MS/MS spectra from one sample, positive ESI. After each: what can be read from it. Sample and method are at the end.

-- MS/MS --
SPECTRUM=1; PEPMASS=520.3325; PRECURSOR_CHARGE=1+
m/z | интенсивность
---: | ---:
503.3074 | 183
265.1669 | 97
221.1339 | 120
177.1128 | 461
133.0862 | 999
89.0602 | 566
Formula C22H46O12, ion [M+NH4]+. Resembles undecaethylene glycol (OCCOCCOCCOCCOCCOCCOCCOCCOCCOCCOCCO) but not peak for peak; possibly an isomer. Compound class: Organic oxygen compounds > Organooxygen compounds. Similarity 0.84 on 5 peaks. Retention 194 s.
Peak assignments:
89.0602 C4H9O2+
133.0862 C6H13O3+
177.1128 C8H17O4+
503.3074 C22H47O12+ loss of NH3

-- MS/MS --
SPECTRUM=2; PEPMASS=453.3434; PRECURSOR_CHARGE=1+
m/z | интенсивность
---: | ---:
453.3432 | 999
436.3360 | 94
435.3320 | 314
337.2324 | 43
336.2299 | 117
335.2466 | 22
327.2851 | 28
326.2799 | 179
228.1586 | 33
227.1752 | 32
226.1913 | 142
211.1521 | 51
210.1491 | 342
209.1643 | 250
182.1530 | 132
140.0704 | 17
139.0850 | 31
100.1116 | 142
Ion formula C24H45N4O4+; adduct and structure open. Likely class: Lactams. Retention 200 s.
Peak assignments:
100.1116 C6H14N+
140.0704 C7H10NO2+
182.1530 C11H20NO+
209.1643 C12H21N2O+
210.1491 C12H20NO2+
226.1913 C12H24N3O+
227.1752 C12H23N2O2+
228.1586 C12H22NO3+
326.2799 C18H36N3O2+
335.2466 C23H31N2+
435.3320 C24H43N4O3+ loss of H2O
453.3432 C24H45N4O4+ (precursor)

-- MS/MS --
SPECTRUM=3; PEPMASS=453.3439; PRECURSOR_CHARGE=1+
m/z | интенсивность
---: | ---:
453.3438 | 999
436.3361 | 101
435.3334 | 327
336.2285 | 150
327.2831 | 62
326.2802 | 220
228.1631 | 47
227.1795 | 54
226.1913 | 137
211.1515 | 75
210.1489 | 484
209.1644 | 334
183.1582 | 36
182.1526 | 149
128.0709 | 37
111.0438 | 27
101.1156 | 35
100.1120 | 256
Ion formula C24H45N4O4+; adduct and structure open. Likely class: Lactams. Retention 202 s.
Peak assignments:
100.1120 C6H14N+
111.0438 C6H7O2+
128.0709 C6H10NO2+
182.1526 C11H20NO+
209.1644 C12H21N2O+
210.1489 C12H20NO2+
226.1913 C12H24N3O+
227.1795 C17H23+
326.2802 C18H36N3O2+
336.2285 C18H30N3O3+
435.3334 C24H43N4O3+ loss of H2O
453.3438 C24H45N4O4+ (precursor)

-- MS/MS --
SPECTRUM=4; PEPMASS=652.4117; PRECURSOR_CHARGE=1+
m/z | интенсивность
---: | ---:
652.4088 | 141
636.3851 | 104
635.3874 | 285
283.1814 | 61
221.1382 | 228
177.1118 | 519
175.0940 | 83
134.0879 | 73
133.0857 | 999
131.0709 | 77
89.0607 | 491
Tentative: HO-PEG14-OH (C28H58O15, [M+NH4]+), OCCOCCOCCOCCOCCOCCOCCOCCOCCOCCOCCOCCOCCOCCO, or a close isomer. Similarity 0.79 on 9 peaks. Retention 208 s.
Peak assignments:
89.0607 C4H9O2+
131.0709 C6H11O3+
133.0857 C6H13O3+
177.1118 C8H17O4+
221.1382 C10H21O5+
635.3874 C28H59O15+ loss of NH3
652.4088 C28H62NO15+ (precursor)

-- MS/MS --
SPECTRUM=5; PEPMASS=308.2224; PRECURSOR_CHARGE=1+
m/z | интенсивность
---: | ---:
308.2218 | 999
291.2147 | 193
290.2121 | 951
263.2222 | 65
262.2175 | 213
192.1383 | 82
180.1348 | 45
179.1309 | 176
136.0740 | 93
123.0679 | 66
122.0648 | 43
Ion C18H30NO3+, likely [M+H]+ of C18H29NO3; structure open. Likely class: Pyridines and derivatives. Retention 252 s.
Peak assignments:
179.1309 C11H17NO+•
192.1383 C12H18NO+
262.2175 C17H28NO+ loss of CH2O2
290.2121 C18H28NO2+ loss of H2O
308.2218 C18H30NO3+ (precursor)

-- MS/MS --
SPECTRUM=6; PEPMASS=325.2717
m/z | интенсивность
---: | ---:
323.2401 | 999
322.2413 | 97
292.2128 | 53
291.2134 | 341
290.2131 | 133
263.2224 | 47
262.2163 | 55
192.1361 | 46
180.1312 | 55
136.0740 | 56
Unknown. Retention 286 s.

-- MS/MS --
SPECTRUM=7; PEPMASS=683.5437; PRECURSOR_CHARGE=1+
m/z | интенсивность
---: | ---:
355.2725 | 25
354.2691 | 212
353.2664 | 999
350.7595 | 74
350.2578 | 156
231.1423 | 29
Ion formula C38H76NaO8+; adduct and structure open. Retention 477 s.

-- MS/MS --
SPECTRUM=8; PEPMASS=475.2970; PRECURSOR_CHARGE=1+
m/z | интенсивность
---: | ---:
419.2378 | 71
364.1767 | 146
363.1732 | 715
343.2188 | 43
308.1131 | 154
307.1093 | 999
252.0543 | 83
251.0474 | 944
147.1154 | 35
Ion C28H44O4P+, likely [M+H]+ of C28H43O4P; structure open. Likely class: Organic phosphoric acids and derivatives. Retention 483 s.
Peak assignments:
307.1093 C16H20O4P+
363.1732 C20H28O4P+
Ranked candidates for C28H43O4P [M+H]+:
bis(2,4-ditert-butylphenyl) hydrogen phosphate, CC(C)(C)c1ccc(OP(=O)(O)Oc2ccc(C(C)(C)C)cc2C(C)(C)C)c(C(C)(C)C)c1, p=30%
bis(2,6-ditert-butylphenyl) hydrogen phosphate, CC(C)(C)c1cccc(C(C)(C)C)c1OP(=O)(O)Oc1c(C(C)(C)C)cccc1C(C)(C)C, p=7%
CC(C)(C)CC(C)(C)c1ccc(OP(=O)(O)Oc2ccc(C(C)(C)CC(C)(C)C)cc2)cc1, p=4%
bis(3,5-ditert-butylphenyl) hydrogen phosphate, CC(C)(C)c1cc(OP(=O)(O)Oc2cc(C(C)(C)C)cc(C(C)(C)C)c2)cc(C(C)(C)C)c1, p=3%
not listed, p=56%

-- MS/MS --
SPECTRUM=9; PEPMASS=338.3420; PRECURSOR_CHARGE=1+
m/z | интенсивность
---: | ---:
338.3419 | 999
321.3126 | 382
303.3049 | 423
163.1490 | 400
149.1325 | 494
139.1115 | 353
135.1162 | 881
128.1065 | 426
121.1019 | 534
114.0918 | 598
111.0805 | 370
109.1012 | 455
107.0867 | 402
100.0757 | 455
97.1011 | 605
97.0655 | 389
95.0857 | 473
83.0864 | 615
Ion formula C22H44NO+; adduct and structure open. Likely class: Fatty Acyls. Retention 552 s.
Peak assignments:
83.0864 C6H11+
95.0857 C7H11+
97.0655 C6H9O+
97.1011 C7H13+
100.0757 C5H10NO+
109.1012 C8H13+
111.0805 C7H11O+
114.0918 C6H12NO+
121.1019 C9H13+
128.1065 C7H14NO+
135.1162 C10H15+
139.1115 C9H15O+
149.1325 C11H17+
163.1490 C12H19+
303.3049 C22H39+ loss of H2O + NH3
321.3126 C22H41O+ loss of NH3
338.3419 C22H44NO+ (precursor)

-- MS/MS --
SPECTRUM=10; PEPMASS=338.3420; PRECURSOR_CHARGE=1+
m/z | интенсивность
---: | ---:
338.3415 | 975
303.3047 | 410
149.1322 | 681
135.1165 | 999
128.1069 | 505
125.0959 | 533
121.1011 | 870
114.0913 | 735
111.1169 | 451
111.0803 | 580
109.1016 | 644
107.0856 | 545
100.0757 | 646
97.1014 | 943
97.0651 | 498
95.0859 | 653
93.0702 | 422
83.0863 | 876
Ion formula C22H44NO+; adduct and structure open. Likely class: Fatty Acyls. Retention 554 s.
Peak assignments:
83.0863 C6H11+
93.0702 C7H9+
95.0859 C7H11+
97.0651 C6H9O+
97.1014 C7H13+
100.0757 C5H10NO+
107.0856 C8H11+
109.1016 C8H13+
111.0803 C7H11O+
111.1169 C8H15+
114.0913 C6H12NO+
121.1011 C9H13+
125.0959 C8H13O+
128.1069 C7H14NO+
135.1165 C10H15+
149.1322 C11H17+
303.3047 C22H39+ loss of H2O + NH3
338.3415 C22H44NO+ (precursor)

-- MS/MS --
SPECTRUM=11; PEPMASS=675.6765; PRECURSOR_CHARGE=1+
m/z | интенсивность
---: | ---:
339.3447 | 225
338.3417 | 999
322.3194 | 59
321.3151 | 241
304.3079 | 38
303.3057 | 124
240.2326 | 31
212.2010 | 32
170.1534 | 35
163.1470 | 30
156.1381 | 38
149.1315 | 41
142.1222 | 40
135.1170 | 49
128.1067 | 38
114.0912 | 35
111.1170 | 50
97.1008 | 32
Ion formula C44H87N2O2+; adduct and structure open. Likely class: Fatty Acyls. Retention 554 s.
Peak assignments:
111.1170 C8H15+
135.1170 C10H15+
142.1222 C8H16NO+
149.1315 C11H17+
303.3057 C22H39+
321.3151 C22H41O+
338.3417 C22H44NO+

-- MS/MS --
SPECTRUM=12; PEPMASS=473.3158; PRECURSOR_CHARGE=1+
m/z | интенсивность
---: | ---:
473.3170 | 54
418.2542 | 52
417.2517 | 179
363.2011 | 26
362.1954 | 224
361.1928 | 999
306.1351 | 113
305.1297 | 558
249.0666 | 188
Ion C29H46O3P+, likely [M+H]+ of C29H45O3P; structure open. Likely class: Benzene and substituted derivatives. Retention 559 s.
Peak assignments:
249.0666 C13H14O3P+
305.1297 C17H22O3P+
361.1928 C21H30O3P+
417.2517 C25H38O3P+ loss of C4H8
473.3170 C29H46O3P+ (precursor)
Ranked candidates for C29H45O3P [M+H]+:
CC(C)(C)c1ccc(OP(C)(=O)Oc2ccc(C(C)(C)C)cc2C(C)(C)C)c(C(C)(C)C)c1, p=25%
bis(2,4-ditert-butylphenyl) methyl phosphite, COP(Oc1ccc(C(C)(C)C)cc1C(C)(C)C)Oc1ccc(C(C)(C)C)cc1C(C)(C)C, p=14%
Cc1cc(C(C)(C)C)c(OP(O)Oc2ccc(C(C)(C)C)cc2C(C)(C)C)c(C(C)(C)C)c1, p=11%
not listed, p=50%

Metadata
Mass spectrometer: impact
Sample metadata: run type: blank; method: C18 RP-UHPLC, Bruker Maxis Impact, positive mode LC-MS/MS
